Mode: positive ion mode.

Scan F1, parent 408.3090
100.0782,18;
119.0858,14 "C9H11+";
123.0811,13;
145.1022,15 "C11H13+";
157.1023,14 "C12H13+";
159.1177,21 "C12H15+";
171.1186,17;
183.1172,16 "C14H15+";
185.1319,22 "C14H17+";
197.1338,14 "C15H17+";
199.1483,56 "C15H19+";
201.1643,12 "C15H21+";
209.1316,43 "C16H17+";
211.1487,30 "C16H19+";
213.1640,57 "C16H21+";
225.1657,20;
227.1432,53;
227.1788,36;
229.1548,15;
241.1620,14;
243.1735,16;
295.2397,17 "C22H31+";
319.2419,47 "C24H31+ (H11NO4 lost)";
337.2508,100 "C24H33O+ (H9NO3 lost)";
338.2578,18;
354.2766,75 "C24H36NO+ (3 H2O lost)";
355.2798,21;
372.2862,13 "C24H38NO2+ (2 H2O lost)"
Annotation: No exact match. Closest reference: glycocholic acid, CC(CCC(=O)NCC(=O)O)C1CCC2C3C(O)CC4CC(O)CCC4(C)C3CC(O)C12C ([M+H]+ 466.3163), shifted by -58.0055 (-C2H2O2). That gives C24H41NO4 ([M+H]+). The formula is firmer than the structure. tR 274 s.

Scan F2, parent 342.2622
95.0854,4;
97.1092,4;
98.9712,4;
107.0874,5;
119.0860,5 "C9H11+";
121.0983,5;
129.0779,7;
133.0975,5;
144.1006,36 "C7H14NO2+";
157.0508,49 "C7H9O4+";
157.1388,4;
158.0495,10;
162.1208,4;
163.0990,5;
163.1406,11;
181.1613,26;
182.1634,4;
194.1880,4;
199.1666,37 "C12H23O2+";
200.1620,6 "C11H22NO2+";
217.1845,12;
254.1736,4 "C14H24NO3+ (C5H12O lost)";
283.1891,100 "C16H27O4+ (C3H9N lost)";
284.1949,13;
285.1983,5;
307.1407,5;
327.0607,4;
342.2610,59 "precursor"
Annotation: Composition C19H36NO4+; not identified further. Likely class: Fatty Acyls. tR 295 s.

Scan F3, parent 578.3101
148.0040,79;
149.0044,4;
149.9977,4;
258.0402,10;
417.2753,12;
418.2705,3;
433.2712,6;
451.2810,5;
452.2780,3;
504.3060,7;
505.3187,5;
524.2778,12;
525.2875,6;
526.2892,9;
540.2797,9;
541.2781,5;
542.2896,100;
543.2917,33;
544.2957,9;
558.2798,10;
559.2862,3;
560.2984,16 "C29H47NNaO6S+ (H2O lost)";
561.3051,4;
562.3071,3;
576.2686,29;
578.3128,5 "precursor"
Annotation: Likely formula C29H49NO7S ([M+Na]+, ion C29H49NNaO7S+). Likely class: Steroids and steroid derivatives. tR 299 s.

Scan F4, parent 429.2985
131.0839,26 "C10H11+";
133.1026,28 "C10H13+";
135.1165,28 "C10H15+";
143.0850,29 "C11H11+";
145.1011,57 "C11H13+";
147.1141,24;
157.0935,28;
159.1171,70 "C12H15+";
169.1038,30;
171.1181,49 "C13H15+";
185.1295,47;
187.1485,36 "C14H19+";
197.1292,29;
199.1464,33 "C15H19+";
201.1647,24 "C15H21+";
211.1451,37;
213.1629,69 "C16H21+";
227.1785,36 "C17H23+";
229.1556,25;
239.1791,28 "C18H23+";
241.1885,25;
251.1798,47 "C19H23+";
253.1933,72 "C19H25+";
255.2109,35 "C19H27+";
269.1896,25;
411.2881,52 "C27H39O3+ (H2O lost)";
413.3005,93;
429.2970,100 "precursor"
Annotation: Level 3: related to the [M+H-2H2O]+ ion of Varanic acid, CC(CCC(O)C(C)C(=O)O)C1CCC2C3C(O)CC4CC(O)CCC4(C)C3CC(O)C12C, with -H2 (-2.0157 Da). Ion formula C27H41O4+. The link is tentative. tR 301 s.

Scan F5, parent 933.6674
157.0864,7 "C8H13O3+";
253.1940,8 "C19H25+";
369.3130,4 "C26H41O+";
395.2929,10 "C27H39O2+";
396.2959,3;
413.3032,100 "C27H41O3+";
414.3068,29;
415.3105,5;
431.3133,82 "C27H43O4+";
432.3175,24;
433.3210,4;
449.3221,4
Annotation: Composition C54H93O12+; not identified further. Likely class: Steroids and steroid derivatives. tR 303 s.
Chance of each structure for C27H46O6 [2M+H]+: CC(CCC(O)C(C)C(=O)O)C1CCC2C3C(O)CC4CC(O)CCC4(C)C3CC(O)C12C: 30%; CC(CCCC(C)(O)C(=O)O)C1CCC2C3C(O)CC4CC(O)CCC4(C)C3CC(O)C12C: 8%; CC(CCCC(CO)C(=O)O)C1CCC2C3C(O)CC4CC(O)CCC4(C)C3CC(O)C12C: 6%; CC(CCCC(C)C1C(O)CC2C3C(O)CC4CC(O)CCC4(C)C3CC(O)C21C)C(=O)O: 4%; other: 52%

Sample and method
Source given for the study: animalia
Acquired on: maXis
Preparation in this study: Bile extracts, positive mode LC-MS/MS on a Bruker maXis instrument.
Method: positive mode LC-MS/MS, maXis
Material: bile
Project: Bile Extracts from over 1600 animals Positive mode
